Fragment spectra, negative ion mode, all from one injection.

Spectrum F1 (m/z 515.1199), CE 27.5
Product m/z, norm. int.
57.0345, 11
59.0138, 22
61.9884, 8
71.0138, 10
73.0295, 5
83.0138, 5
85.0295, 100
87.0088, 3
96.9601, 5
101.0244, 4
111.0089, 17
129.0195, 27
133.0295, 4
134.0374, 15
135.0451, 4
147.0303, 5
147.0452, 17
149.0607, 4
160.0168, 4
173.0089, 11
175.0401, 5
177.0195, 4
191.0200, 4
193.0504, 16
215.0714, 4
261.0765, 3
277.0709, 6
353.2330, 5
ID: C25H23O12-; most likely C25H24O12 as [M-H]-. No structure assigned. (p = 0.99).
Peaks:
- 193.0504 = C10H9O4-
- 175.0401 = C10H7O3-
- 173.0089 = C6H5O6-
- 147.0452 = C9H7O2-
- 147.0303 = C5H7O5-
- 134.0374 = C8H6O2-•
- 129.0195 = C5H5O4-
- 111.0089 = C5H3O3-
- 101.0244 = C4H5O3-
- 85.0295 = C4H5O2-
- 83.0138 = C4H3O2-
- 73.0295 = C3H5O2-
- 71.0138 = C3H3O2-
- 59.0138 = C2H3O2-
- 57.0345 = C3H5O-

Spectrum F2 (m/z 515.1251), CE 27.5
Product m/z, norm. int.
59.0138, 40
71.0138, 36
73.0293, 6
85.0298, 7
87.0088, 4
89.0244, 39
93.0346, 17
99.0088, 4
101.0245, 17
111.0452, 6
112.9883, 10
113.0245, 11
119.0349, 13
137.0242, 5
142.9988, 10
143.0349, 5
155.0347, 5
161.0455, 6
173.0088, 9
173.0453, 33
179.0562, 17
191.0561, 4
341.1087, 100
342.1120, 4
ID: C18H27O17-; most likely C18H28O17 as [M-H]-. No structure assigned. (p = 0.94).
Peaks:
- 341.1087 = C12H21O11-
- 191.0561 = C7H11O6-
- 179.0562 = C6H11O6-
- 173.0453 = C7H9O5-
- 173.0088 = C6H5O6-
- 161.0455 = C6H9O5-
- 155.0347 = C7H7O4-
- 143.0349 = C6H7O4-
- 142.9988 = C5H3O5-
- 137.0242 = C7H5O3-
- 119.0349 = C4H7O4-
- 113.0245 = C5H5O3-
- 112.9883 = C4HO4-
- 111.0452 = C6H7O2-
- 101.0245 = C4H5O3-
- 93.0346 = C6H5O-
- 89.0244 = C3H5O3-
- 85.0298 = C4H5O2-
- 73.0293 = C3H5O2-
- 71.0138 = C3H3O2-
- 59.0138 = C2H3O2-

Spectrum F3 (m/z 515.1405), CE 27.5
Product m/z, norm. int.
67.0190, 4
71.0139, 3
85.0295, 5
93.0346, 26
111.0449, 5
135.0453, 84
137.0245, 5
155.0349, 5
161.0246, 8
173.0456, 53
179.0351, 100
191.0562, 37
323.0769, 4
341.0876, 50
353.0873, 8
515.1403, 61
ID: Ion formula C22H27O14-; adduct and structure open. (p = 1.00).
Peaks:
- 515.1403 = precursor
- 341.0876 = C15H17O9-
- 191.0562 = C7H11O6-
- 179.0351 = C9H7O4-
- 173.0456 = C7H9O5-
- 161.0246 = C9H5O3-
- 155.0349 = C7H7O4-
- 137.0245 = C7H5O3-
- 135.0453 = C8H7O2-
- 111.0449 = C6H7O2-
- 93.0346 = C6H5O-
- 85.0295 = C4H5O2-
- 67.0190 = C4H3O-

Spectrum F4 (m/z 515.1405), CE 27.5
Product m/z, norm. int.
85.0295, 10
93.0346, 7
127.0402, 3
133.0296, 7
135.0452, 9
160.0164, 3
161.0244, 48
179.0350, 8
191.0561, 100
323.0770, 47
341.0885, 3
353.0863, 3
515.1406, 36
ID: Ion formula C22H27O14-; adduct and structure open. (p = 1.00).
Peaks:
- 515.1406 = precursor
- 323.0770 = C15H15O8-
- 191.0561 = C7H11O6-
- 179.0350 = C9H7O4-
- 161.0244 = C9H5O3-
- 135.0452 = C8H7O2-
- 133.0296 = C8H5O2-
- 93.0346 = C6H5O-
- 85.0295 = C4H5O2-

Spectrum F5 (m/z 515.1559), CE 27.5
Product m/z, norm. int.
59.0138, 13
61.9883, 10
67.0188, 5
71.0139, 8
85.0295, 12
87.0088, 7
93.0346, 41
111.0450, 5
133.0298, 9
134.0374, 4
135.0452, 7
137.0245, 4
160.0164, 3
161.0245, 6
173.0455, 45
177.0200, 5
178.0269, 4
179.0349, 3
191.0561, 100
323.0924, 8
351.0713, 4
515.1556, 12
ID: C26H27O11-; most likely C26H28O11 as [M-H]-. No structure assigned. (p = 0.99).
Peaks:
- 515.1556 = precursor
- 323.0924 = C19H15O5-
- 191.0561 = C7H11O6-
- 177.0200 = C9H5O4-
- 173.0455 = C7H9O5-
- 161.0245 = C9H5O3-
- 135.0452 = C8H7O2-
- 133.0298 = C8H5O2-
- 111.0450 = C6H7O2-
- 93.0346 = C6H5O-
- 87.0088 = C3H3O3-
- 85.0295 = C4H5O2-
- 71.0139 = C3H3O2-
- 67.0188 = C4H3O-
- 59.0138 = C2H3O2-

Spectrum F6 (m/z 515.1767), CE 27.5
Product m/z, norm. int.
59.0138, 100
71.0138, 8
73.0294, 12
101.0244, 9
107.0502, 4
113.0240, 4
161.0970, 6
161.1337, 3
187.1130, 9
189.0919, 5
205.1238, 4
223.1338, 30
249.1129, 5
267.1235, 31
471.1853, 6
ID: C23H31O13-; most likely C23H32O13 as [M-H]-. No structure assigned. (p = 0.94).
Peaks:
- 267.1235 = C14H19O5-
- 249.1129 = C14H17O4-
- 223.1338 = C13H19O3-
- 205.1238 = C13H17O2-
- 189.0919 = C12H13O2-
- 187.1130 = C13H15O-
- 161.0970 = C11H13O-
- 101.0244 = C4H5O3-
- 73.0294 = C3H5O2-
- 71.0138 = C3H3O2-
- 59.0138 = C2H3O2-

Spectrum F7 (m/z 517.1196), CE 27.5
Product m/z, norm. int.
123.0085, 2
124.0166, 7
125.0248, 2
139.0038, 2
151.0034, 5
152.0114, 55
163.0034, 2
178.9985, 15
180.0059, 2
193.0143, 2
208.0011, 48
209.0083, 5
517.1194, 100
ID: C21H25O15-; most likely C21H26O15 as [M-H]-. No structure assigned. (p = 0.98).
Peaks:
- 517.1194 = precursor
- 152.0114 = C7H4O4-•
- 124.0166 = C6H4O3-•

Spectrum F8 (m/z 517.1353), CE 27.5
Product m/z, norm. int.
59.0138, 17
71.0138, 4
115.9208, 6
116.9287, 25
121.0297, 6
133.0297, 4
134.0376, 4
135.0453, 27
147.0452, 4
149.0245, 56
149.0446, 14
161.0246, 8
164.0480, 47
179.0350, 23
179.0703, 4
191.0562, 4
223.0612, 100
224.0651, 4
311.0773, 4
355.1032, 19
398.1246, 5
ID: C25H25O12-; most likely C25H26O12 as [M-H]-. No structure assigned. (p = 0.98).
Peaks:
- 355.1032 = C16H19O9-
- 223.0612 = C11H11O5-
- 191.0562 = C7H11O6-
- 179.0350 = C9H7O4-
- 164.0480 = C9H8O3-•
- 161.0246 = C9H5O3-
- 149.0245 = C8H5O3-
- 147.0452 = C9H7O2-
- 135.0453 = C8H7O2-
- 121.0297 = C7H5O2-
- 59.0138 = C2H3O2-

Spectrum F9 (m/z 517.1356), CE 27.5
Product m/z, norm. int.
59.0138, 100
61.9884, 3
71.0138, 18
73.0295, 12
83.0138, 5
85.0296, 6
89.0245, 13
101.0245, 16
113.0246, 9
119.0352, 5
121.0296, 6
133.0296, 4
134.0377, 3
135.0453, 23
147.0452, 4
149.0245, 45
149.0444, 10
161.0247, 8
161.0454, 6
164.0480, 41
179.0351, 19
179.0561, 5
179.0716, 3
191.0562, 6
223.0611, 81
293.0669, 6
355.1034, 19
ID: C25H25O12-; most likely C25H26O12 as [M-H]-. No structure assigned. (p = 0.99).
Peaks:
- 355.1034 = C16H19O9-
- 293.0669 = C14H13O7-
- 223.0611 = C11H11O5-
- 191.0562 = C7H11O6-
- 179.0561 = C6H11O6-
- 179.0351 = C9H7O4-
- 164.0480 = C9H8O3-•
- 161.0454 = C6H9O5-
- 161.0247 = C9H5O3-
- 149.0245 = C8H5O3-
- 135.0453 = C8H7O2-
- 121.0296 = C7H5O2-
- 119.0352 = C4H7O4-
- 113.0246 = C5H5O3-
- 101.0245 = C4H5O3-
- 89.0245 = C3H5O3-
- 85.0296 = C4H5O2-
- 83.0138 = C4H3O2-
- 73.0295 = C3H5O2-
- 71.0138 = C3H3O2-
- 59.0138 = C2H3O2-

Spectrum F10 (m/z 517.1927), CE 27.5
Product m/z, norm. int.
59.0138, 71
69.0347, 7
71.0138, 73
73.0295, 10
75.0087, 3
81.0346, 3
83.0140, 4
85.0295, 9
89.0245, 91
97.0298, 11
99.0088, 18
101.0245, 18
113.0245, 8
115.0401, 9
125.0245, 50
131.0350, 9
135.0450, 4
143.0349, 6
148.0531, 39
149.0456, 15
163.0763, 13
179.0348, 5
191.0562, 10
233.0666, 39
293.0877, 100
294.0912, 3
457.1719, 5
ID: C23H33O13-; most likely C22H32O11 as [M+HCOO]-. No structure assigned. (p = 0.75).
Peaks:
- 457.1719 = C21H29O11- loss of C2H4O2
- 293.0877 = C11H17O9-
- 233.0666 = C9H13O7-
- 191.0562 = C7H11O6-
- 179.0348 = C9H7O4-
- 163.0763 = C10H11O2-
- 149.0456 = C5H9O5-
- 148.0531 = C9H8O2-•
- 143.0349 = C6H7O4-
- 135.0450 = C8H7O2-
- 131.0350 = C5H7O4-
- 125.0245 = C6H5O3-
- 115.0401 = C5H7O3-
- 113.0245 = C5H5O3-
- 101.0245 = C4H5O3-
- 99.0088 = C4H3O3-
- 97.0298 = C5H5O2-
- 89.0245 = C3H5O3-
- 85.0295 = C4H5O2-
- 83.0140 = C4H3O2-
- 73.0295 = C3H5O2-
- 71.0138 = C3H3O2-
- 69.0347 = C4H5O-
- 59.0138 = C2H3O2-

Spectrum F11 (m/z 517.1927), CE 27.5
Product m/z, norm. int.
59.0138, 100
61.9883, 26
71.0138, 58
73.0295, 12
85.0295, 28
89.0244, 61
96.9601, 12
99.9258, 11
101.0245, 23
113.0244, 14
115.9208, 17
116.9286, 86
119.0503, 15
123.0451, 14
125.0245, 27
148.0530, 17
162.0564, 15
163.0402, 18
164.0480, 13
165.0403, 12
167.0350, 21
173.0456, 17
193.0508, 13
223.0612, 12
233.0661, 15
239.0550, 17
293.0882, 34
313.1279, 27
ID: Ion formula C23H33O13-; adduct and structure open. (p = 0.96).
Peaks:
- 293.0882 = C11H17O9-
- 223.0612 = C11H11O5-
- 193.0508 = C10H9O4-
- 173.0456 = C7H9O5-
- 167.0350 = C8H7O4-
- 165.0403 = C5H9O6-
- 164.0480 = C9H8O3-•
- 163.0402 = C9H7O3-
- 148.0530 = C9H8O2-•
- 125.0245 = C6H5O3-
- 123.0451 = C7H7O2-
- 119.0503 = C8H7O-
- 113.0244 = C5H5O3-
- 101.0245 = C4H5O3-
- 89.0244 = C3H5O3-
- 85.0295 = C4H5O2-
- 73.0295 = C3H5O2-
- 71.0138 = C3H3O2-
- 59.0138 = C2H3O2-

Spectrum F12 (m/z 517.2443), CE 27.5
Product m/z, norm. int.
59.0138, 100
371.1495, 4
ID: Ion formula C28H37O9-; adduct and structure open. (p = 0.93).
Peaks:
- 59.0138 = C2H3O2-

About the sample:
Source given for the study: Zanthoxylum armatum
Instrument: Q Exactive
Title: Reference metabolome of Zanthoxylum armatum, several tissues, redundant spectra removed
